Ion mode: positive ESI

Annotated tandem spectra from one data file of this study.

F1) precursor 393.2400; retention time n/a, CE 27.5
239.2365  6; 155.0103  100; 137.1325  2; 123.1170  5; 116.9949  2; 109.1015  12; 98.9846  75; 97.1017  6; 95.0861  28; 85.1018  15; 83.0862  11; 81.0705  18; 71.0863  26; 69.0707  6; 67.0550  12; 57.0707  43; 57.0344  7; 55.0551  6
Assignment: Ion formula C19H38O6P+; adduct and structure open. Class: Glycerophospholipids. Confidence 1.00.
Candidates for C19H37O6P [M+H]+, with the chance of each: CPA(16:0/0:0), CCCCCCCCCCCCCCCC(=O)OCC1COP(=O)(O)O1 (0.30); something else (0.70)
Fragment ions: m/z 239.2365 C16H31O+ loss of C3H7O5P; m/z 155.0103 C3H8O5P+; m/z 123.1170 C9H15+; m/z 109.1015 C8H13+; m/z 98.9846 H4O4P+; m/z 97.1017 C7H13+; m/z 95.0861 C7H11+; m/z 85.1018 C6H13+; m/z 83.0862 C6H11+; m/z 81.0705 C6H9+; m/z 71.0863 C5H11+; m/z 69.0707 C5H9+; m/z 67.0550 C5H7+; m/z 57.0707 C4H9+; m/z 57.0344 C3H5O+; m/z 55.0551 C4H7+

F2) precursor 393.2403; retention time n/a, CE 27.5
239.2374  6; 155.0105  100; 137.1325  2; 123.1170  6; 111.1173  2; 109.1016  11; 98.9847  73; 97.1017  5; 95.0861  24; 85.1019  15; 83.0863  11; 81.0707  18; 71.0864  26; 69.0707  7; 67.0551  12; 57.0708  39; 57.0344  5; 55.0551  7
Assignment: Ion formula C19H38O6P+; adduct and structure open. Class: Glycerophospholipids. Confidence 1.00.
Candidates for C19H37O6P [M+H]+, with the chance of each: CPA(16:0/0:0), CCCCCCCCCCCCCCCC(=O)OCC1COP(=O)(O)O1 (0.30); something else (0.70)
Fragment ions: m/z 239.2374 C16H31O+ loss of C3H7O5P; m/z 155.0105 C3H8O5P+; m/z 123.1170 C9H15+; m/z 109.1016 C8H13+; m/z 98.9847 H4O4P+; m/z 97.1017 C7H13+; m/z 95.0861 C7H11+; m/z 85.1019 C6H13+; m/z 83.0863 C6H11+; m/z 81.0707 C6H9+; m/z 71.0864 C5H11+; m/z 69.0707 C5H9+; m/z 67.0551 C5H7+; m/z 57.0708 C4H9+; m/z 57.0344 C3H5O+; m/z 55.0551 C4H7+

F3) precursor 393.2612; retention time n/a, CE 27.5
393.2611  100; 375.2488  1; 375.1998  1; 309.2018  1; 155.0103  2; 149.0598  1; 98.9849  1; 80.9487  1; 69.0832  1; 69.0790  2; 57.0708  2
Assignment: Unknown.

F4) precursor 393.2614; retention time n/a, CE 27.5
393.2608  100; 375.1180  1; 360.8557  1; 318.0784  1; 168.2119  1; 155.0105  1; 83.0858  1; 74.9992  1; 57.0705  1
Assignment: No confident match or formula.

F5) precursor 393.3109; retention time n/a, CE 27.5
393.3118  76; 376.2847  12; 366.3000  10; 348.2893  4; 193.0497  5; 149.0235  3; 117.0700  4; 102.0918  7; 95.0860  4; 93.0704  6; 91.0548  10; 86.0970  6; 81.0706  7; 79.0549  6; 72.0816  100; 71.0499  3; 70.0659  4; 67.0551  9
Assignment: Ion formula C23H41N2O3+; adduct and structure open. Confidence 0.94.
Fragment ions: m/z 393.3118 C23H41N2O3+ (precursor); m/z 376.2847 C23H38NO3+ loss of NH3; m/z 366.3000 C22H40NO3+ loss of HCN; m/z 102.0918 C5H12NO+; m/z 95.0860 C7H11+; m/z 93.0704 C7H9+; m/z 91.0548 C7H7+; m/z 86.0970 C5H12N+; m/z 81.0706 C6H9+; m/z 79.0549 C6H7+; m/z 72.0816 C4H10N+; m/z 70.0659 C4H8N+; m/z 67.0551 C5H7+

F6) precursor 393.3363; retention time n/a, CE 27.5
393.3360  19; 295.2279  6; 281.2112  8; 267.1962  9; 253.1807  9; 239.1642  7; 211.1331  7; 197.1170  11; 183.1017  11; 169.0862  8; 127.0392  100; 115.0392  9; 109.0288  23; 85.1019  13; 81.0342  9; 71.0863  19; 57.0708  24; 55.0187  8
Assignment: Ion formula C25H45O3+; adduct and structure open. Confidence 0.99.
Fragment ions: m/z 393.3360 C25H45O3+ (precursor); m/z 295.2279 C18H31O3+ loss of C7H14; m/z 281.2112 C17H29O3+ loss of C8H16; m/z 267.1962 C16H27O3+ loss of C9H18; m/z 253.1807 C15H25O3+ loss of C10H20; m/z 239.1642 C14H23O3+ loss of C11H22; m/z 211.1331 C12H19O3+ loss of C13H26; m/z 197.1170 C11H17O3+ loss of C14H28; m/z 183.1017 C10H15O3+; m/z 169.0862 C9H13O3+; m/z 127.0392 C6H7O3+; m/z 115.0392 C5H7O3+; m/z 109.0288 C6H5O2+; m/z 85.1019 C6H13+; m/z 81.0342 C5H5O+; m/z 71.0863 C5H11+; m/z 57.0708 C4H9+; m/z 55.0187 C3H3O+

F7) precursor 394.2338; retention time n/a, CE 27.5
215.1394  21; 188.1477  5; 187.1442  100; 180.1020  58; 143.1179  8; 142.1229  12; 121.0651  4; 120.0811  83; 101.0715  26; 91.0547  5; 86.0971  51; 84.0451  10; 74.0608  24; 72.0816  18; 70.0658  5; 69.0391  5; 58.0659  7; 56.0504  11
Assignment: C20H32N3O5+; most likely C20H31N3O5 as [M+H]+. No structure assigned. Class: Polypeptides. Confidence 0.96.
Candidates for C20H31N3O5 [M+H]+, with the chance of each: COC(=O)C(Cc1ccccc1)NC(=O)C(CC(C)C)NC(=O)C(N)C(C)O (in silico) (0.12); CCC(C)C(NC(=O)C(N)C(C)O)C(=O)NC(Cc1ccccc1)C(=O)OC (in silico) (0.05); something else (0.83)
Fragment ions: m/z 215.1394 C10H19N2O3+ loss of C10H13NO2; m/z 187.1442 C9H19N2O2+; m/z 180.1020 C10H14NO2+; m/z 143.1179 C7H15N2O+; m/z 142.1229 C8H16NO+; m/z 120.0811 C8H10N+; m/z 101.0715 C4H9N2O+; m/z 91.0547 C7H7+; m/z 86.0971 C5H12N+; m/z 84.0451 C4H6NO+; m/z 74.0608 C3H8NO+; m/z 72.0816 C4H10N+; m/z 70.0658 C4H8N+; m/z 58.0659 C3H8N+; m/z 56.0504 C3H6N+

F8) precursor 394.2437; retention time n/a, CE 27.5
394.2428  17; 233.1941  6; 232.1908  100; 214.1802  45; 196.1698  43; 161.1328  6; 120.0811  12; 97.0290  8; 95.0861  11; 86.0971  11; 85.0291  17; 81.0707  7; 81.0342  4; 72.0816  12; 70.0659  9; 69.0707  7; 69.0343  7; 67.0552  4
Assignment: Ion formula C18H36NO8+; adduct and structure open. Confidence 1.00.
Fragment ions: m/z 394.2428 C18H36NO8+ (precursor); m/z 232.1908 C12H26NO3+ loss of C6H10O5; m/z 214.1802 C12H24NO2+ loss of C6H12O6; m/z 196.1698 C12H22NO+ loss of C6H14O7; m/z 161.1328 C12H17+; m/z 120.0811 C8H10N+; m/z 97.0290 C5H5O2+; m/z 95.0861 C7H11+; m/z 86.0971 C5H12N+; m/z 85.0291 C4H5O2+; m/z 81.0707 C6H9+; m/z 81.0342 C5H5O+; m/z 72.0816 C4H10N+; m/z 70.0659 C4H8N+; m/z 69.0707 C5H9+; m/z 69.0343 C4H5O+

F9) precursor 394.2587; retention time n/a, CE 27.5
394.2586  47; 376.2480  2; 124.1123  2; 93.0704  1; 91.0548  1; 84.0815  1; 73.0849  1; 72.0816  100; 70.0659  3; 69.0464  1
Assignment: Ion formula C22H36NO5+; adduct and structure open. Confidence 0.94.
Fragment ions: m/z 394.2586 C22H36NO5+ (precursor); m/z 72.0816 C4H10N+

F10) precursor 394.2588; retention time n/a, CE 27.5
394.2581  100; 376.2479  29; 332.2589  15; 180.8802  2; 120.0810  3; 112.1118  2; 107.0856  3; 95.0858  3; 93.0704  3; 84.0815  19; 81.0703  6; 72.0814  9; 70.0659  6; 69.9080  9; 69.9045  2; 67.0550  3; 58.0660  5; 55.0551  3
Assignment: Ion formula C22H36NO5+; adduct and structure open. Confidence 1.00.
Fragment ions: m/z 394.2581 C22H36NO5+ (precursor); m/z 376.2479 C22H34NO4+ loss of H2O; m/z 332.2589 C21H34NO2+ loss of CH2O3; m/z 120.0810 C8H10N+; m/z 112.1118 C7H14N+; m/z 107.0856 C8H11+; m/z 95.0858 C7H11+; m/z 93.0704 C7H9+; m/z 84.0815 C5H10N+; m/z 81.0703 C6H9+; m/z 72.0814 C4H10N+; m/z 70.0659 C4H8N+; m/z 67.0550 C5H7+; m/z 58.0660 C3H8N+; m/z 55.0551 C4H7+

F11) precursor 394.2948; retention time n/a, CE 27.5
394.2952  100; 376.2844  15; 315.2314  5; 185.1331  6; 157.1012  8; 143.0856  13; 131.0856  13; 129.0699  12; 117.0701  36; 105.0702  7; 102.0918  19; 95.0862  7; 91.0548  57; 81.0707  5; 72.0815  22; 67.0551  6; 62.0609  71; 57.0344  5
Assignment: Ion formula C23H40NO4+; adduct and structure open. Confidence 0.95.
Fragment ions: m/z 394.2952 C23H40NO4+ (precursor); m/z 376.2844 C23H38NO3+ loss of H2O; m/z 185.1331 C14H17+; m/z 157.1012 C12H13+; m/z 143.0856 C11H11+; m/z 131.0856 C10H11+; m/z 129.0699 C10H9+; m/z 117.0701 C9H9+; m/z 105.0702 C8H9+; m/z 102.0918 C5H12NO+; m/z 95.0862 C7H11+; m/z 91.0548 C7H7+; m/z 81.0707 C6H9+; m/z 72.0815 C4H10N+; m/z 67.0551 C5H7+; m/z 62.0609 C2H8NO+; m/z 57.0344 C3H5O+

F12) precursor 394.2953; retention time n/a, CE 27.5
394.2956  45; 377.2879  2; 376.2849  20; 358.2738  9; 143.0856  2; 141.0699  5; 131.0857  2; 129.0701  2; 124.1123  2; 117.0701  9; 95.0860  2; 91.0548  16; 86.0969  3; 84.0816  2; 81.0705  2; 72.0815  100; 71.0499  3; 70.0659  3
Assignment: Ion formula C23H40NO4+; adduct and structure open. Confidence 0.99.
Fragment ions: m/z 394.2956 C23H40NO4+ (precursor); m/z 376.2849 C23H38NO3+ loss of H2O; m/z 358.2738 C23H36NO2+ loss of 2 H2O; m/z 141.0699 C11H9+; m/z 117.0701 C9H9+; m/z 91.0548 C7H7+; m/z 72.0815 C4H10N+
